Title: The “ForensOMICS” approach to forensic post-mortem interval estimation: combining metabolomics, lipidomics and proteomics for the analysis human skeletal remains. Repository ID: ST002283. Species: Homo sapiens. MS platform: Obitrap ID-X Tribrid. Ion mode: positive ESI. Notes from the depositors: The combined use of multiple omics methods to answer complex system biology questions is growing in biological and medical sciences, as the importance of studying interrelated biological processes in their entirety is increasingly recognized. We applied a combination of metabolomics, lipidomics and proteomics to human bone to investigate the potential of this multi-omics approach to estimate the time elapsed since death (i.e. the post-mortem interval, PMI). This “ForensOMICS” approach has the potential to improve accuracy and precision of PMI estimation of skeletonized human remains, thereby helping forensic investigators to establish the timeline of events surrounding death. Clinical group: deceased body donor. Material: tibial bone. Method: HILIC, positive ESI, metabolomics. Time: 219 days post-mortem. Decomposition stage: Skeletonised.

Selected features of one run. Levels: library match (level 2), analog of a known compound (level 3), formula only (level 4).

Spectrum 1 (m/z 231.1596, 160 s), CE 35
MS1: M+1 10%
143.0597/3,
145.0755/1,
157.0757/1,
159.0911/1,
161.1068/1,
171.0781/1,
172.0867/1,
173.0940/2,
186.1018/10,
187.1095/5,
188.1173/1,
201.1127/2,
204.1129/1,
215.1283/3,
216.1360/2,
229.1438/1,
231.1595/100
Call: Ion C13H19N4+, likely [M+H]+ of C13H18N4; structure open.
Peak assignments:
231.1595 precursor
216.1360 C12H16N4+•
215.1283 C12H15N4+ (CH4 lost)
201.1127 C11H13N4+ (C2H6 lost)
188.1173 C11H14N3+ (C2H5N lost)
187.1095 C11H13N3+•
186.1018 C11H12N3+ (C2H7N lost)
173.0940 C10H11N3+•
172.0867 C10H10N3+ (C3H9N lost)
171.0781 C10H9N3+•
161.1068 C10H13N2+ (C3H6N2 lost)
159.0911 C10H11N2+ (C3H8N2 lost)
157.0757 C10H9N2+ (C3H10N2 lost)
145.0755 C9H9N2+ (C4H10N2 lost)
143.0597 C9H7N2+ (C4H12N2 lost)

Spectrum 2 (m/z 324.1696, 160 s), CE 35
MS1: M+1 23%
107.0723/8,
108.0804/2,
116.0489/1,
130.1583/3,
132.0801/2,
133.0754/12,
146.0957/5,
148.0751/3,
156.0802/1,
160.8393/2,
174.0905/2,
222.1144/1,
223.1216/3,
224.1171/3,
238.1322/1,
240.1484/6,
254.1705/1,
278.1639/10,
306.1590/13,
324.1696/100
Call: Ion C19H22N3O2+, likely [M+H]+ of C19H21N3O2; structure open.
Peak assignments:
324.1696 precursor
306.1590 C19H20N3O+ (H2O lost)
278.1639 C18H20N3+ (CH2O2 lost)
240.1484 C15H18N3+ (C4H4O2 lost)
238.1322 C15H16N3+ (C4H6O2 lost)
224.1171 C14H14N3+ (C5H8O2 lost)
223.1216 C15H15N2+ (C4H7NO2 lost)
174.0905 C11H12NO+ (C8H10N2O lost)
156.0802 C11H10N+ (C8H12N2O2 lost)
148.0751 C9H10NO+ (C10H12N2O lost)
146.0957 C10H12N+ (C9H10N2O2 lost)
133.0754 C8H9N2+ (C11H13NO2 lost)
132.0801 C9H10N+ (C10H12N2O2 lost)
116.0489 C8H6N+
108.0804 C7H10N+
107.0723 C7H9N+•

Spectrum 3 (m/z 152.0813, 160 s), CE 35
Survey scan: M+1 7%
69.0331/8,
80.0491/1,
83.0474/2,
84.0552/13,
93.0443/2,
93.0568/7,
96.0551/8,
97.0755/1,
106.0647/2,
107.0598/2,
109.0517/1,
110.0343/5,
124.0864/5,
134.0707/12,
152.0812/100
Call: Ion C7H10N3O+, likely [M+H]+ of C7H9N3O; structure open.
Peak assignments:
152.0812 precursor
134.0707 C7H8N3+ (H2O lost)
124.0864 C6H10N3+ (CO lost)
110.0343 C4H4N3O+ (C3H6 lost)
107.0598 C6H7N2+ (CH3NO lost)
97.0755 C5H9N2+ (C2HNO lost)
96.0551 C4H6N3+ (C3H4O lost)
93.0568 C6H7N+•
93.0443 C5H5N2+ (C2H5NO lost)
84.0552 C3H6N3+ (C4H4O lost)
80.0491 C5H6N+ (C2H4N2O lost)
69.0331 C4H5O+ (C3H5N3 lost)

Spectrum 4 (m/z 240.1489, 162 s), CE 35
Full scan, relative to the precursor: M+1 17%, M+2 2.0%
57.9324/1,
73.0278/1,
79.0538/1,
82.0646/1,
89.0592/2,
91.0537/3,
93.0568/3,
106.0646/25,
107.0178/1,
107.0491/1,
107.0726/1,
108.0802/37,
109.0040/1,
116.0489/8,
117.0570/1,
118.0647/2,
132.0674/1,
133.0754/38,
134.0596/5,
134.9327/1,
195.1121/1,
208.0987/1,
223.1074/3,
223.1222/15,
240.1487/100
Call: Level 2: Ditolylguanidine | C15H17N3 | [M+H]+ | Cc1ccccc1N=C(N)Nc1ccccc1C Isomers are not excluded. Compound class: Benzenoids / Benzene and substituted derivatives.
Peak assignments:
240.1487 precursor
223.1222 C15H15N2+ (NH3 lost)
133.0754 C8H9N2+ (C7H9N lost)
118.0647 C8H8N+ (C7H10N2 lost)
116.0489 C8H6N+ (C7H12N2 lost)
108.0802 C7H10N+ (C8H8N2 lost)
106.0646 C7H8N+ (C8H10N2 lost)
91.0537 C7H7+ (C8H11N3 lost)
79.0538 C6H7+ (C9H11N3 lost)

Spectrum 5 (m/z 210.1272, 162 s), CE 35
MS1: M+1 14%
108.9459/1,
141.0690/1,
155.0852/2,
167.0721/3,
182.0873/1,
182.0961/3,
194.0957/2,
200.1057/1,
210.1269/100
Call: Best ion formula, uncertain: C15H16N+.
Peak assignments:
210.1269 precursor
194.0957 C14H12N+ (CH4 lost)
182.0961 C13H12N+ (C2H4 lost)
167.0721 C12H9N+•
155.0852 C12H11+ (C3H5N lost)
141.0690 C11H9+ (C4H7N lost)
Possible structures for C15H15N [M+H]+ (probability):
3-phenyl-5,6,7,8-tetrahydroisoquinoline, c1ccc(-c2cc3c(cn2)CCCC3)cc1, p=0.13
3-phenyl-5,6,7,8-tetrahydroquinoline, c1ccc(-c2cnc3c(c2)CCCC3)cc1, p=0.07
not listed, p=0.80

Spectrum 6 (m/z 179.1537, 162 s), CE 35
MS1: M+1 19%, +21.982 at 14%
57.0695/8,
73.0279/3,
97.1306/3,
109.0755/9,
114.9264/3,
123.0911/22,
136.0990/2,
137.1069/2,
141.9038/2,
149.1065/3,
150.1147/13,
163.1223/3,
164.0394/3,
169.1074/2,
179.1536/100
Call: Composition C11H19N2+; not identified further.
Peak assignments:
179.1536 precursor
163.1223 C10H15N2+ (CH4 lost)
150.1147 C9H14N2+•
149.1065 C9H13N2+ (C2H6 lost)
137.1069 C8H13N2+ (C3H6 lost)
136.0990 C8H12N2+•
123.0911 C7H11N2+ (C4H8 lost)
109.0755 C6H9N2+ (C5H10 lost)
57.0695 C4H9+ (C7H10N2 lost)

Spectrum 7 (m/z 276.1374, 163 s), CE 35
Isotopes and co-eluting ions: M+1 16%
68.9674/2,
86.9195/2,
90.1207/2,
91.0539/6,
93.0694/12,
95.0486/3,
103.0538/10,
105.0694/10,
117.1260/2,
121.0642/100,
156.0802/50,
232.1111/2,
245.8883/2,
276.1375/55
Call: Ion C19H18NO+, likely [M]+ of C19H18NO; structure open. Likely class: Pyridines and derivatives.
Peak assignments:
276.1375 precursor
156.0802 C11H10N+ (C8H8O lost)
121.0642 C8H9O+ (C11H9N lost)
105.0694 C8H9+ (C11H9NO lost)
103.0538 C8H7+ (C11H11NO lost)
93.0694 C7H9+ (C12H9NO lost)
91.0539 C7H7+ (C12H11NO lost)

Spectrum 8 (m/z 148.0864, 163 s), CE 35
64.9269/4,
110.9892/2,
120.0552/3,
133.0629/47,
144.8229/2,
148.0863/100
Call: Ion C8H10N3+, likely [M+H]+ of C8H9N3; structure open.
Peak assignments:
148.0863 precursor
133.0629 C7H7N3+•
120.0552 C6H6N3+ (C2H4 lost)

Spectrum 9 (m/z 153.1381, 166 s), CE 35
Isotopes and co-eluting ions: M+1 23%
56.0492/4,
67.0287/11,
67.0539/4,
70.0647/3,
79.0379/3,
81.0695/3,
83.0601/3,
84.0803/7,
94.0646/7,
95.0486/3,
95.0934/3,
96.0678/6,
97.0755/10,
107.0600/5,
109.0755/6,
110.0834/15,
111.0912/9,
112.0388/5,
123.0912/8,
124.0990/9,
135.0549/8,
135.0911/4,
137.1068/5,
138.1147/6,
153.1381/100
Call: Composition C9H17N2+; not identified further.
Peak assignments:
153.1381 precursor
137.1068 C8H13N2+ (CH4 lost)
123.0912 C7H11N2+ (C2H6 lost)
111.0912 C6H11N2+ (C3H6 lost)
109.0755 C6H9N2+ (C3H8 lost)
97.0755 C5H9N2+ (C4H8 lost)
94.0646 C6H8N+ (C3H9N lost)
84.0803 C5H10N+ (C4H7N lost)
83.0601 C4H7N2+ (C5H10 lost)
81.0695 C6H9+ (C3H8N2 lost)
70.0647 C4H8N+ (C5H9N lost)
67.0539 C5H7+ (C4H10N2 lost)
67.0287 C3H3N2+ (C6H14 lost)
56.0492 C3H6N+ (C6H11N lost)

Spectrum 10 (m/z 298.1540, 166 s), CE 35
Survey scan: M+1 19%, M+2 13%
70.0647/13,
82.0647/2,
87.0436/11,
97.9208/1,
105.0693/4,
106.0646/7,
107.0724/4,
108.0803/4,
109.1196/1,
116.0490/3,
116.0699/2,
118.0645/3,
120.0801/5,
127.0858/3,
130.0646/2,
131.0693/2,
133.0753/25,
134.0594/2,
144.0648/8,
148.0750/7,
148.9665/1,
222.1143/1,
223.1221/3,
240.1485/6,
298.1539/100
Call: Ion C17H20N3O2+, likely [M+H]+ of C17H19N3O2; structure open.
Peak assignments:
298.1539 precursor
240.1485 C15H18N3+ (C2H2O2 lost)
223.1221 C15H15N2+ (C2H5NO2 lost)
148.0750 C9H10NO+ (C8H10N2O lost)
134.0594 C8H8NO+ (C9H12N2O lost)
133.0753 C8H9N2+ (C9H11NO2 lost)
130.0646 C9H8N+ (C8H12N2O2 lost)
127.0858 C6H11N2O+ (C11H9NO lost)
120.0801 C8H10N+ (C9H10N2O2 lost)
118.0645 C8H8N+ (C9H12N2O2 lost)
116.0699 C5H10NO2+ (C12H10N2 lost)
116.0490 C8H6N+ (C9H14N2O2 lost)
108.0803 C7H10N+ (C10H10N2O2 lost)
107.0724 C7H9N+•
106.0646 C7H8N+ (C10H12N2O2 lost)
105.0693 C8H9+ (C9H11N3O2 lost)
87.0436 C4H7O2+
82.0647 C5H8N+
70.0647 C4H8N+

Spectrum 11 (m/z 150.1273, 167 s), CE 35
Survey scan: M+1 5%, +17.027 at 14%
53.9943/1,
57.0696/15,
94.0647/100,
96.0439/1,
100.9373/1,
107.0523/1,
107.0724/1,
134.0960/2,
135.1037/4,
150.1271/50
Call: Composition C10H16N+; not identified further.
Peak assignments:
150.1271 precursor
94.0647 C6H8N+ (C4H8 lost)
57.0696 C4H9+ (C6H7N lost)

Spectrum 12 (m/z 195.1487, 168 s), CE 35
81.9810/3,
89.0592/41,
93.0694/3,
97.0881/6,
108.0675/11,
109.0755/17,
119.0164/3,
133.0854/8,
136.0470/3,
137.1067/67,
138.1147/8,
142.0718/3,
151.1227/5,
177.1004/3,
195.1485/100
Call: Composition C11H19N2O+; not identified further. This ion alone may not settle the call.
Peak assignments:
195.1485 precursor
151.1227 C9H15N2+ (C2H4O lost)
137.1067 C8H13N2+ (C3H6O lost)
109.0755 C6H9N2+ (C5H10O lost)
108.0675 C6H8N2+•

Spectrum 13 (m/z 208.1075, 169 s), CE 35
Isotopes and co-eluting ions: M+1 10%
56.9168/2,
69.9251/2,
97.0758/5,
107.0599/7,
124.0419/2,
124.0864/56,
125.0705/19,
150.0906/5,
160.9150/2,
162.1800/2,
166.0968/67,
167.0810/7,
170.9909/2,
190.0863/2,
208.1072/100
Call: Composition C10H14N3O2+; not identified further.
Peak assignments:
208.1072 precursor
167.0810 C8H11N2O2+ (C2H3N lost)
166.0968 C8H12N3O+ (C2H2O lost)
150.0906 C9H12NO+ (CH2N2O lost)
125.0705 C6H9N2O+ (C4H5NO lost)
124.0864 C6H10N3+ (C4H4O2 lost)
107.0599 C6H7N2+ (C4H7NO2 lost)
97.0758 C5H9N2+ (C5H5NO2 lost)

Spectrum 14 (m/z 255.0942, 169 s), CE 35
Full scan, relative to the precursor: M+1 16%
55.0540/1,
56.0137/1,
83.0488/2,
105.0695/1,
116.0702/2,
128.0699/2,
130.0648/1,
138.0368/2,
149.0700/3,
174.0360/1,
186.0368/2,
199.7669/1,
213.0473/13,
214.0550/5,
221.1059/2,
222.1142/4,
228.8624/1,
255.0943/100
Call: Ion C15H15N2S+; neutral C15H14N2S, RDBE 10; structure open.
Peak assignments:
255.0943 precursor
222.1142 C15H14N2+•
221.1059 C15H13N2+ (H2S lost)
214.0550 C12H10N2S+•
213.0473 C12H9N2S+ (C3H6 lost)
186.0368 C11H8NS+ (C4H7N lost)
174.0360 C10H8NS+ (C5H7N lost)
138.0368 C7H8NS+ (C8H7N lost)
130.0648 C9H8N+ (C6H7NS lost)
105.0695 C8H9+ (C7H6N2S lost)
55.0540 C4H7+

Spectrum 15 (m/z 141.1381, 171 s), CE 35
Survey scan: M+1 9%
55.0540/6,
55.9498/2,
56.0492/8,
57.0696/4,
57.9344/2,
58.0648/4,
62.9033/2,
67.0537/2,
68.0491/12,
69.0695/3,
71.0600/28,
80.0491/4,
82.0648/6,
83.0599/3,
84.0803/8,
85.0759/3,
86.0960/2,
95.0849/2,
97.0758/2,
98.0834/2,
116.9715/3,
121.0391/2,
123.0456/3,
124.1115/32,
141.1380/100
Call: Ion C8H17N2+, likely [M+H]+ of C8H16N2; structure open.
Peak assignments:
141.1380 precursor
124.1115 C8H14N+ (NH3 lost)
97.0758 C5H9N2+ (C3H8 lost)
95.0849 C7H11+ (CH6N2 lost)
86.0960 C5H12N+ (C3H5N lost)
85.0759 C4H9N2+ (C4H8 lost)
84.0803 C5H10N+ (C3H7N lost)
83.0599 C4H7N2+ (C4H10 lost)
82.0648 C5H8N+ (C3H9N lost)
71.0600 C3H7N2+ (C5H10 lost)
69.0695 C5H9+ (C3H8N2 lost)
68.0491 C4H6N+ (C4H11N lost)
67.0537 C5H7+ (C3H10N2 lost)
58.0648 C3H8N+ (C5H9N lost)
57.0696 C4H9+ (C4H8N2 lost)
56.0492 C3H6N+ (C5H11N lost)
55.0540 C4H7+ (C4H10N2 lost)

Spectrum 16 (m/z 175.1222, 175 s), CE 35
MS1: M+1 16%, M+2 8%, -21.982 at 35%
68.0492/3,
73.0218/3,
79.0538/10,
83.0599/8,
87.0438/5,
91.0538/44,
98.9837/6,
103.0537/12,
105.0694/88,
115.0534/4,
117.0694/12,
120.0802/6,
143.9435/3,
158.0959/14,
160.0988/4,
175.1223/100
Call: Ion C11H15N2+, likely [M+H]+ of C11H14N2; structure open.
Peak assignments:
175.1223 precursor
158.0959 C11H12N+ (NH3 lost)
120.0802 C8H10N+ (C3H5N lost)
117.0694 C9H9+ (C2H6N2 lost)
115.0534 C9H7+ (C2H8N2 lost)
105.0694 C8H9+ (C3H6N2 lost)
103.0537 C8H7+ (C3H8N2 lost)
91.0538 C7H7+ (C4H8N2 lost)
83.0599 C4H7N2+ (C7H8 lost)
79.0538 C6H7+ (C5H8N2 lost)

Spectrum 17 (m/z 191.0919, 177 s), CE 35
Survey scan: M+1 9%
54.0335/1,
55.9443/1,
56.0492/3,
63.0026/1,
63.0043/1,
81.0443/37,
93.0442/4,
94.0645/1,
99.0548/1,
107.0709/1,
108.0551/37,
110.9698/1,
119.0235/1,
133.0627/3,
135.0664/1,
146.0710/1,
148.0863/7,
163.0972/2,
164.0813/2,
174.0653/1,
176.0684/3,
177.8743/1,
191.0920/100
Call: Ion C9H11N4O+, likely [M+H]+ of C9H10N4O; structure open.
Peak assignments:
191.0920 precursor
164.0813 C8H10N3O+ (HCN lost)
163.0972 C8H11N4+ (CO lost)
148.0863 C8H10N3+ (HNCO lost)
108.0551 C5H6N3+ (C4H5NO lost)
93.0442 C5H5N2+ (C4H6N2O lost)
81.0443 C4H5N2+ (C5H6N2O lost)
56.0492 C3H6N+ (C6H5N3O lost)

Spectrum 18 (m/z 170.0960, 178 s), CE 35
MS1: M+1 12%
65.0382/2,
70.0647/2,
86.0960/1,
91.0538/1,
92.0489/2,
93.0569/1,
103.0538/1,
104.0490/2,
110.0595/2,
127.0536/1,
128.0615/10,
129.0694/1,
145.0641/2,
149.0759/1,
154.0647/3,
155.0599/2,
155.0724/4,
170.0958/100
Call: Ion C12H12N+, likely [M]+ of C12H12N; structure open. Likely class: Pyridines and derivatives.
Peak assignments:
170.0958 precursor
155.0724 C11H9N+•
154.0647 C11H8N+ (CH4 lost)
129.0694 C10H9+ (C2H3N lost)
128.0615 C10H8+•
127.0536 C10H7+ (C2H5N lost)
104.0490 C7H6N+ (C5H6 lost)
103.0538 C8H7+ (C4H5N lost)
93.0569 C6H7N+•
92.0489 C6H6N+ (C6H6 lost)
91.0538 C7H7+ (C5H5N lost)
70.0647 C4H8N+ (C8H4 lost)
65.0382 C5H5+ (C7H7N lost)
Possible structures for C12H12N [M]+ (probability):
Cyperquat, C[n+]1ccc(-c2ccccc2)cc1, p=0.14
1-methyl-2-phenylpyridin-1-ium, C[n+]1ccccc1-c1ccccc1, p=0.03
not listed, p=0.83

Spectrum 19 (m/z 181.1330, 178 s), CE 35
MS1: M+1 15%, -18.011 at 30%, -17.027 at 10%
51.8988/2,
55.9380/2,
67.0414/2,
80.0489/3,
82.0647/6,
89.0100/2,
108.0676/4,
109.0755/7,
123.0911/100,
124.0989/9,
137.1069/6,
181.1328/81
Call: Ion C10H17N2O+, likely [M+H]+ of C10H16N2O; structure open.
Peak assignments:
181.1328 precursor
137.1069 C8H13N2+ (C2H4O lost)
123.0911 C7H11N2+ (C3H6O lost)
109.0755 C6H9N2+ (C4H8O lost)
82.0647 C5H8N+ (C5H9NO lost)

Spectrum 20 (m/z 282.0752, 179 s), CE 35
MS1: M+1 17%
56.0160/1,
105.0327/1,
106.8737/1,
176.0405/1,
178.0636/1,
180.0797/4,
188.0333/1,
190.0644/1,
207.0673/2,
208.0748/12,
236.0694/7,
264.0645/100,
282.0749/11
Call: Ion C16H12NO4+, likely [M+H]+ of C16H11NO4; structure open.
Peak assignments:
282.0749 precursor
264.0645 C16H10NO3+ (H2O lost)
236.0694 C15H10NO2+ (CH2O2 lost)
208.0748 C14H10NO+ (C2H2O3 lost)
180.0797 C13H10N+ (C3H2O4 lost)

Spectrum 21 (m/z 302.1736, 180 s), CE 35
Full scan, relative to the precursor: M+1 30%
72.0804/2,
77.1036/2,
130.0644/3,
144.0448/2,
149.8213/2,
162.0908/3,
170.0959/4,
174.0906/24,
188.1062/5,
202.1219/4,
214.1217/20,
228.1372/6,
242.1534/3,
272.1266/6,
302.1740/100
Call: Composition C18H24NO3+; not identified further.
Peak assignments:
302.1740 precursor
272.1266 C16H18NO3+ (C2H6 lost)
242.1534 C16H20NO+ (C2H4O2 lost)
228.1372 C15H18NO+ (C3H6O2 lost)
214.1217 C14H16NO+ (C4H8O2 lost)
202.1219 C13H16NO+ (C5H8O2 lost)
188.1062 C12H14NO+ (C6H10O2 lost)
174.0906 C11H12NO+ (C7H12O2 lost)
170.0959 C12H12N+ (C6H12O3 lost)
162.0908 C10H12NO+ (C8H12O2 lost)
130.0644 C9H8N+ (C9H16O3 lost)
72.0804 C4H10N+

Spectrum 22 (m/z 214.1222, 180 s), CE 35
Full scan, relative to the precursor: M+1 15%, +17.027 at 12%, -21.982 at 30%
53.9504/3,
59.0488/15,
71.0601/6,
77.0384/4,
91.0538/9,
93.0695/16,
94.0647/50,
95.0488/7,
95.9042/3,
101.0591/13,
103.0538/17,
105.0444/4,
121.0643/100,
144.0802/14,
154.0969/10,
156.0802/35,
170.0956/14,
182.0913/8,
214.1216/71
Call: Composition C14H16NO+; not identified further. Possibly an in-source product of 21.
Peak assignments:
214.1216 precursor
170.0956 C12H12N+ (C2H4O lost)
156.0802 C11H10N+ (C3H6O lost)
144.0802 C10H10N+ (C4H6O lost)
121.0643 C8H9O+ (C6H7N lost)
103.0538 C8H7+ (C6H9NO lost)
95.0488 C6H7O+ (C8H9N lost)
94.0647 C6H8N+ (C8H8O lost)
93.0695 C7H9+ (C7H7NO lost)
91.0538 C7H7+ (C7H9NO lost)
77.0384 C6H5+ (C8H11NO lost)
59.0488 C3H7O+ (C11H9N lost)
